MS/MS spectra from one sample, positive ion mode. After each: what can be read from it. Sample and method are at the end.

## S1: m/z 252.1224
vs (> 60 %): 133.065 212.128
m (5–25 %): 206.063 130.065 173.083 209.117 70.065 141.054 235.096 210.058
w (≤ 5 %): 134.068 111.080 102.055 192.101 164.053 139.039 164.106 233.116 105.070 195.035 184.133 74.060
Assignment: Composition C13H18NO4+; not identified further. Elutes at 3.6 min.
Peaks:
70.065 = C4H8N+
102.055 = C4H8NO2+
111.080 = C7H11O+
130.065 = C9H8N+
133.065 = C9H9O+
141.054 = C7H9O3+
209.117 = C12H17O3+ (HNCO lost)
235.096 = C13H15O4+ (NH3 lost)

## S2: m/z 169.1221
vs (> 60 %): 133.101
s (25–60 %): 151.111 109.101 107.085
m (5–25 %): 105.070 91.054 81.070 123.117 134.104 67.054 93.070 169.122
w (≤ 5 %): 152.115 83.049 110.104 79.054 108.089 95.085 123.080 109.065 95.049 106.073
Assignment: Composition C10H17O2+; not identified further. Class: Lactones. Elutes at 3.6 min.
Peaks:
67.054 = C5H7+
81.070 = C6H9+ (C4H8O2 lost)
91.054 = C7H7+ (C3H10O2 lost)
93.070 = C7H9+ (C3H8O2 lost)
105.070 = C8H9+ (C2H8O2 lost)
107.085 = C8H11+ (C2H6O2 lost)
109.101 = C8H13+ (C2H4O2 lost)
123.117 = C9H15+ (CH2O2 lost)
133.101 = C10H13+ (2 H2O lost)
151.111 = C10H15O+ (H2O lost)
169.122 = precursor

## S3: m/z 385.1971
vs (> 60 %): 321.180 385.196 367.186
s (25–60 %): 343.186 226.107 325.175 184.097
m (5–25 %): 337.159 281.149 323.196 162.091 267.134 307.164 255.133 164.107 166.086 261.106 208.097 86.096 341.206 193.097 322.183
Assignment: Likely formula C18H28N2O7 ([M+H]+, ion C18H29N2O7+). Elutes at 3.6 min.
Peaks:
86.096 = C5H12N+
162.091 = C10H12NO+
164.107 = C10H14NO+
166.086 = C9H12NO2+
184.097 = C9H14NO3+
193.097 = C10H13N2O2+
208.097 = C11H14NO3+
226.107 = C11H16NO4+
255.133 = C12H19N2O4+
267.134 = C13H19N2O4+
281.149 = C14H21N2O4+
307.164 = C16H23N2O4+ (C2H6O3 lost)
321.180 = C17H25N2O4+ (CH2O2 + H2O lost)
323.196 = C17H27N2O4+ (CH2O3 lost)
325.175 = C16H25N2O5+ (C2H4O2 lost)
341.206 = C17H29N2O5+ (CO2 lost)
343.186 = C16H27N2O6+ (C2H2O lost)
367.186 = C18H27N2O6+ (H2O lost)
385.196 = precursor

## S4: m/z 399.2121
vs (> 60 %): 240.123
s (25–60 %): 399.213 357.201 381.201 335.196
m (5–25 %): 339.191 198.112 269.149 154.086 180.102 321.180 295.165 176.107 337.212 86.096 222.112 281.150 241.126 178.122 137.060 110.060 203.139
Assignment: Likely formula C19H30N2O7 ([M+H]+, ion C19H31N2O7+). Elutes at 3.6 min.
Peaks:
86.096 = C5H12N+
110.060 = C6H8NO+
137.060 = C8H9O2+
154.086 = C8H12NO2+
176.107 = C11H14NO+
178.122 = C11H16NO+
180.102 = C10H14NO2+
198.112 = C10H16NO3+
203.139 = C9H19N2O3+
222.112 = C12H16NO3+
240.123 = C12H18NO4+
269.149 = C13H21N2O4+
281.150 = C14H21N2O4+
295.165 = C15H23N2O4+
321.180 = C17H25N2O4+ (C2H6O3 lost)
335.196 = C18H27N2O4+ (CH2O2 + H2O lost)
337.212 = C18H29N2O4+ (CH2O3 lost)
339.191 = C17H27N2O5+ (C2H4O2 lost)
357.201 = C17H29N2O6+ (C2H2O lost)
381.201 = C19H29N2O6+ (H2O lost)
399.213 = precursor

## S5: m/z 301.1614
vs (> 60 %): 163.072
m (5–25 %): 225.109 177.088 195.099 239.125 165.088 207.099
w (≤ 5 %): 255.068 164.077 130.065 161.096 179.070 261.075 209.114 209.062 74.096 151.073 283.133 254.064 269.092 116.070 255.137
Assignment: Likely formula C11H20N6O4 ([M+H]+, ion C11H21N6O4+). Elutes at 3.7 min.
Peaks:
163.072 = C6H7N6+
165.088 = C6H9N6+
195.099 = C7H11N6O+
207.099 = C8H11N6O+ (C3H10O3 lost)
225.109 = C8H13N6O2+ (C3H8O2 lost)
239.125 = C9H15N6O2+ (C2H6O2 lost)
Candidates, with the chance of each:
COCNc1nc(N(CO)COC)nc(N(CO)COC)n1 as [M+H-H2O]+: 18%
COCNc1nc(NC(C)=O)nc(N(COC)COC)n1 as [M+H]+: 7%
COCN(CO)c1nc(NCO)nc(N(COC)COC)n1 as [M+H-H2O]+: 6%
COCNc1nc(N(C)COC)nc(N(C=O)COC)n1 as [M+H]+: 4%
none of these: 65%

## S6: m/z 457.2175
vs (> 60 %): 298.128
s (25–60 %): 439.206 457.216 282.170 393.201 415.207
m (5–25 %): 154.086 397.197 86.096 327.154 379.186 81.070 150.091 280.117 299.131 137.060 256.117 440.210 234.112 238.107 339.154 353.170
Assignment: Likely formula C21H32N2O9 ([M+H]+, ion C21H33N2O9+). Elutes at 3.7 min.
Peaks:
81.070 = C6H9+
86.096 = C5H12N+
137.060 = C8H9O2+
150.091 = C9H12NO+
154.086 = C8H12NO2+
234.112 = C13H16NO3+
238.107 = C12H16NO4+
256.117 = C12H18NO5+
280.117 = C14H18NO5+
282.170 = C15H24NO4+
298.128 = C14H20NO6+
327.154 = C15H23N2O6+
339.154 = C16H23N2O6+
353.170 = C17H25N2O6+
379.186 = C19H27N2O6+ (C2H6O3 lost)
393.201 = C20H29N2O6+ (CH2O2 + H2O lost)
397.197 = C19H29N2O7+ (C2H4O2 lost)
415.207 = C19H31N2O8+ (C2H2O lost)
439.206 = C21H31N2O8+ (H2O lost)
457.216 = precursor

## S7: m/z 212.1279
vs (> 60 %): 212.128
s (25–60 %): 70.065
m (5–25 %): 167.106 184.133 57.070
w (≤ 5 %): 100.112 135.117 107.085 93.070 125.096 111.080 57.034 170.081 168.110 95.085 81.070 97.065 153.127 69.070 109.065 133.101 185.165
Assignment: Composition C11H18NO3+; not identified further. Elutes at 3.7 min.
Peaks:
57.034 = C3H5O+
57.070 = C4H9+
69.070 = C5H9+
70.065 = C4H8N+
81.070 = C6H9+
93.070 = C7H9+
95.085 = C7H11+
97.065 = C6H9O+
100.112 = C6H14N+
107.085 = C8H11+
109.065 = C7H9O+
111.080 = C7H11O+
125.096 = C8H13O+ (C3H5NO2 lost)
133.101 = C10H13+ (CH5NO3 lost)
135.117 = C10H15+ (CH3NO3 lost)
153.127 = C10H17O+ (CHNO2 lost)
167.106 = C10H15O2+ (CH3NO lost)
170.081 = C8H12NO3+ (C3H6 lost)
184.133 = C10H18NO2+ (CO lost)
212.128 = precursor

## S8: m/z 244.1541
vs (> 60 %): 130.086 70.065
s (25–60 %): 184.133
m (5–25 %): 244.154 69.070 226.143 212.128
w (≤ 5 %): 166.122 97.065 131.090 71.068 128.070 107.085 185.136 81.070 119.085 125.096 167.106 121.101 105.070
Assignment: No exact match. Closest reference: 3-hydroxypentanoyl proline, CCC(O)CC(=O)N1CCCC1C(=O)O ([M+H]+ 216.1230), shifted by +28.0313 (+C2H4). Likely C12H21NO4, observed as [M+H]+. Treat the relationship as a lead only. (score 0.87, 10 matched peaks). Elutes at 3.7 min.
Peaks:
70.065 = C4H8N+
97.065 = C6H9O+
128.070 = C6H10NO2+
130.086 = C6H12NO2+
166.122 = C10H16NO+ (C2H6O3 lost)
184.133 = C10H18NO2+ (C2H4O2 lost)
212.128 = C11H18NO3+ (CH4O lost)
226.143 = C12H20NO3+ (H2O lost)
244.154 = precursor

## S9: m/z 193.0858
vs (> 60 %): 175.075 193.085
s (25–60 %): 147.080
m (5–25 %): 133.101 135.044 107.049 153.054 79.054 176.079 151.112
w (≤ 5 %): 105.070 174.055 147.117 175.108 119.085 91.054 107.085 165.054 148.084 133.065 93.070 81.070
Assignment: Likely formula C11H12O3 ([M+H]+, ion C11H13O3+). Elutes at 3.7 min.
Peaks:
79.054 = C6H7+
105.070 = C8H9+ (C3H4O3 lost)
107.049 = C7H7O+ (C4H6O2 lost)
135.044 = C8H7O2+ (C3H6O lost)
147.080 = C10H11O+ (CH2O2 lost)
153.054 = C8H9O3+ (C3H4 lost)
175.075 = C11H11O2+ (H2O lost)
193.085 = precursor
Candidates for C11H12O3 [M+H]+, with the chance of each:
5-Methylmellein, Cc1ccc(O)c2c1CC(C)OC2=O: 13%
8-methoxy-3-methyl-3,4-dihydro-1H-2-benzopyran-1-one, COc1cccc2c1C(=O)OC(C)C2: 13%
8-hydroxy-3,7-dimethyl-3,4-dihydroisochromen-1-one, Cc1ccc2c(c1O)C(=O)OC(C)C2: 5%
8-hydroxy-3,6-dimethyl-3,4-dihydroisochromen-1-one, Cc1cc(O)c2c(c1)CC(C)OC2=O: 5%
none of these: 64%

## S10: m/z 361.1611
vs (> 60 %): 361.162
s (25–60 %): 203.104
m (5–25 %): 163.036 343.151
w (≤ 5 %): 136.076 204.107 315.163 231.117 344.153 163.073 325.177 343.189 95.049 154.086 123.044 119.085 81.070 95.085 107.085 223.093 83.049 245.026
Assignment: Likely formula C18H26O6 ([M+Na]+, ion C18H26NaO6+). Elutes at 3.7 min.
Peaks:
81.070 = C6H9+
95.049 = C6H7O+
95.085 = C7H11+
119.085 = C9H11+
123.044 = C7H7O2+
163.036 = C7H8NaO3+
163.073 = C8H12NaO2+
203.104 = C11H16NaO2+
343.151 = C18H24NaO5+ (H2O lost)
361.162 = precursor

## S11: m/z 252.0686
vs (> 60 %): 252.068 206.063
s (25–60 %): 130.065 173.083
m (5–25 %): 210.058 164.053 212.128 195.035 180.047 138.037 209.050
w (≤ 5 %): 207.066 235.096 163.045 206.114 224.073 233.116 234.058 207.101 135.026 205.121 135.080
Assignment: Likely formula C12H13NO3S ([M+H]+, ion C12H14NO3S+). Elutes at 3.7 min.
Peaks:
130.065 = C9H8N+
135.026 = C8H7S+
138.037 = C7H8NS+
164.053 = C9H10NS+ (C3H4O3 lost)
173.083 = C11H11NO+•
180.047 = C9H10NOS+ (C3H4O2 lost)
195.035 = C9H9NO2S+•
206.063 = C11H12NOS+ (CH2O2 lost)
210.058 = C10H12NO2S+ (C2H2O lost)
224.073 = C11H14NO2S+ (CO lost)
234.058 = C12H12NO2S+ (H2O lost)
252.068 = precursor

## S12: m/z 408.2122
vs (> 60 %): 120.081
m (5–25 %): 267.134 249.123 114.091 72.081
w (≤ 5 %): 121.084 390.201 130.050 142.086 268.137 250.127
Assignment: Likely formula C20H29N3O6 ([M+H]+, ion C20H30N3O6+). Elutes at 3.8 min.
Peaks:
72.081 = C4H10N+
114.091 = C6H12NO+
120.081 = C8H10N+
249.123 = C13H17N2O3+
267.134 = C13H19N2O4+
Candidates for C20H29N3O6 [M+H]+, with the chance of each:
CC(=O)NC(C(=O)NC(Cc1ccccc1)C(=O)NC(C(=O)O)C(C)O)C(C)C (in silico): 15%
none of these: 85%

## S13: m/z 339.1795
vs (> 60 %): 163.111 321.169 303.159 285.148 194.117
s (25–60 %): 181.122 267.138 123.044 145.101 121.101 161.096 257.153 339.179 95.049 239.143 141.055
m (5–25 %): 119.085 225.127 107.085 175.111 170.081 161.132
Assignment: Precursor ion composition C18H27O6+; no structure assigned. Elutes at 3.8 min.
Peaks:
95.049 = C6H7O+
107.085 = C8H11+
119.085 = C9H11+
121.101 = C9H13+
123.044 = C7H7O2+
141.055 = C7H9O3+
145.101 = C11H13+
161.096 = C11H13O+
161.132 = C12H17+
163.111 = C11H15O+
175.111 = C12H15O+
181.122 = C11H17O2+
225.127 = C16H17O+
239.143 = C17H19O+
257.153 = C17H21O2+ (CH6O4 lost)
267.138 = C18H19O2+ (H8O4 lost)
285.148 = C18H21O3+ (3 H2O lost)
303.159 = C18H23O4+ (2 H2O lost)
321.169 = C18H25O5+ (H2O lost)
339.179 = precursor

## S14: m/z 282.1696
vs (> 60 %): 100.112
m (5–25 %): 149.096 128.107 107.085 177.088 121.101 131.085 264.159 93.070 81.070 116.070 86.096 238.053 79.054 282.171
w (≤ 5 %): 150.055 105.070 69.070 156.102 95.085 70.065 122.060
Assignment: Composition C15H24NO4+; not identified further. Elutes at 3.8 min.
Peaks:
69.070 = C5H9+
79.054 = C6H7+
81.070 = C6H9+
86.096 = C5H12N+
93.070 = C7H9+
100.112 = C6H14N+
105.070 = C8H9+
107.085 = C8H11+
116.070 = C5H10NO2+
121.101 = C9H13+
128.107 = C7H14NO+
131.085 = C10H11+
149.096 = C10H13O+
150.055 = C8H8NO2+
264.159 = C15H22NO3+ (H2O lost)
282.171 = precursor

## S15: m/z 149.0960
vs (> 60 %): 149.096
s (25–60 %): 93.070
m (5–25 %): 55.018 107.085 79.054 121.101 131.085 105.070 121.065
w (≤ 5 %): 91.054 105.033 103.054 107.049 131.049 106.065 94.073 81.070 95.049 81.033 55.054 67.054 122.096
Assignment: Composition C10H13O+; not identified further. Elutes at 3.8 min.
Peaks:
55.018 = C3H3O+ (C7H10 lost)
79.054 = C6H7+ (C4H6O lost)
81.033 = C5H5O+ (C5H8 lost)
81.070 = C6H9+ (C4H4O lost)
91.054 = C7H7+ (C3H6O lost)
93.070 = C7H9+ (C3H4O lost)
95.049 = C6H7O+ (C4H6 lost)
103.054 = C8H7+ (C2H6O lost)
105.033 = C7H5O+ (C3H8 lost)
105.070 = C8H9+ (C2H4O lost)
107.049 = C7H7O+ (C3H6 lost)
107.085 = C8H11+ (C2H2O lost)
121.065 = C8H9O+ (C2H4 lost)
121.101 = C9H13+ (CO lost)
131.085 = C10H11+ (H2O lost)
149.096 = precursor

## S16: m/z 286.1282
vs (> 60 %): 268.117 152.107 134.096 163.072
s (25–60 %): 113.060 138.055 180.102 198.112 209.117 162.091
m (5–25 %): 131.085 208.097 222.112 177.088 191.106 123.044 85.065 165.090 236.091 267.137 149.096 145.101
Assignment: Likely formula C13H19NO6 ([M+H]+, ion C13H20NO6+). Elutes at 3.8 min.
Peaks:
85.065 = C5H9O+
113.060 = C6H9O2+
123.044 = C7H7O2+
131.085 = C10H11+
134.096 = C9H12N+
138.055 = C7H8NO2+
145.101 = C11H13+
149.096 = C10H13O+
152.107 = C9H14NO+
162.091 = C10H12NO+
165.090 = C10H13O2+
180.102 = C10H14NO2+
191.106 = C12H15O2+ (CH5NO4 lost)
198.112 = C10H16NO3+ (C3H4O3 lost)
208.097 = C11H14NO3+ (C2H6O3 lost)
209.117 = C12H17O3+ (CH3NO3 lost)
222.112 = C12H16NO3+ (CH2O2 + H2O lost)
236.091 = C12H14NO4+ (CH6O2 lost)
268.117 = C13H18NO5+ (H2O lost)

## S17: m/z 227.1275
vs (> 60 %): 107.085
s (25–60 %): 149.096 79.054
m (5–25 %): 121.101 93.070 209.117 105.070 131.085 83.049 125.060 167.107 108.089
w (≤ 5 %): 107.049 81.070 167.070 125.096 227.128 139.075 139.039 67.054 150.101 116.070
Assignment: Likely formula C12H18O4 ([M+H]+, ion C12H19O4+). Elutes at 3.8 min.
Peaks:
79.054 = C6H7+
83.049 = C5H7O+
93.070 = C7H9+
105.070 = C8H9+
107.049 = C7H7O+
107.085 = C8H11+
121.101 = C9H13+
125.060 = C7H9O2+
131.085 = C10H11+ (C2H8O4 lost)
149.096 = C10H13O+ (C2H6O3 lost)
167.107 = C10H15O2+ (C2H4O2 lost)
209.117 = C12H17O3+ (H2O lost)
227.128 = precursor

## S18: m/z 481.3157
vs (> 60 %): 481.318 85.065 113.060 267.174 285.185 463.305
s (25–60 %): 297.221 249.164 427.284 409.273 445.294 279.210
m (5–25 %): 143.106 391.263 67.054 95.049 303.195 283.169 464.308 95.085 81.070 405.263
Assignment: Likely formula C27H44O7 ([M+H]+, ion C27H45O7+). Class: Steroids and steroid derivatives. Elutes at 3.8 min.
Peaks:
67.054 = C5H7+
81.070 = C6H9+
85.065 = C5H9O+
95.049 = C6H7O+
95.085 = C7H11+
113.060 = C6H9O2+
143.106 = C8H15O2+
249.164 = C19H21+
303.195 = C19H27O3+
391.263 = C27H35O2+ (H10O5 lost)
405.263 = C24H37O5+ (C3H8O2 lost)
409.273 = C27H37O3+ (H8O4 lost)
427.284 = C27H39O4+ (3 H2O lost)
445.294 = C27H41O5+ (2 H2O lost)
463.305 = C27H43O6+ (H2O lost)
481.318 = precursor

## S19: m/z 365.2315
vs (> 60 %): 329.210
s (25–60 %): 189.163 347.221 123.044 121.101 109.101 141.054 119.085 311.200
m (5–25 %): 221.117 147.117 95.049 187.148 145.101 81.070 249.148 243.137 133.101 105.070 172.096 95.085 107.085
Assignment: Composition C21H33O5+; not identified further. Elutes at 3.9 min.
Peaks:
81.070 = C6H9+
95.049 = C6H7O+
95.085 = C7H11+
105.070 = C8H9+
107.085 = C8H11+
109.101 = C8H13+
119.085 = C9H11+
121.101 = C9H13+
123.044 = C7H7O2+
133.101 = C10H13+
141.054 = C7H9O3+
145.101 = C11H13+
147.117 = C11H15+
187.148 = C14H19+
189.163 = C14H21+
221.117 = C13H17O3+
249.148 = C15H21O3+
311.200 = C21H27O2+ (3 H2O lost)
329.210 = C21H29O3+ (2 H2O lost)
347.221 = C21H31O4+ (H2O lost)

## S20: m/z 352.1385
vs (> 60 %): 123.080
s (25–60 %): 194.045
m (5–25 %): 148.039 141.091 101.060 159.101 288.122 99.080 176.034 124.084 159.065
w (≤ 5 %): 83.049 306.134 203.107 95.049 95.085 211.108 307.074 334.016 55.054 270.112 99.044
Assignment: Likely formula C17H21NO7 ([M+H]+, ion C17H22NO7+). Elutes at 3.9 min.
Peaks:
83.049 = C5H7O+
95.049 = C6H7O+
99.080 = C6H11O+
101.060 = C5H9O2+
123.080 = C8H11O+
141.091 = C8H13O2+
148.039 = C8H6NO2+
159.065 = C7H11O4+
159.101 = C8H15O3+
176.034 = C9H6NO3+
194.045 = C9H8NO4+
203.107 = C13H15O2+
288.122 = C16H18NO4+ (CH2O2 + H2O lost)
306.134 = C16H20NO5+ (CH2O2 lost)

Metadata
Species: Alternaria
Mass spectrometer: Q Exactive
Study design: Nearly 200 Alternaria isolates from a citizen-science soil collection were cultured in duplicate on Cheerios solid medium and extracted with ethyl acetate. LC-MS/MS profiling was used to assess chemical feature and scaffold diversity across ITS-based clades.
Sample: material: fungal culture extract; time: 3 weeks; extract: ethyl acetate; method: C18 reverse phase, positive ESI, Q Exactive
Data set: Chemical and Genetic Fungal Diversity
Repository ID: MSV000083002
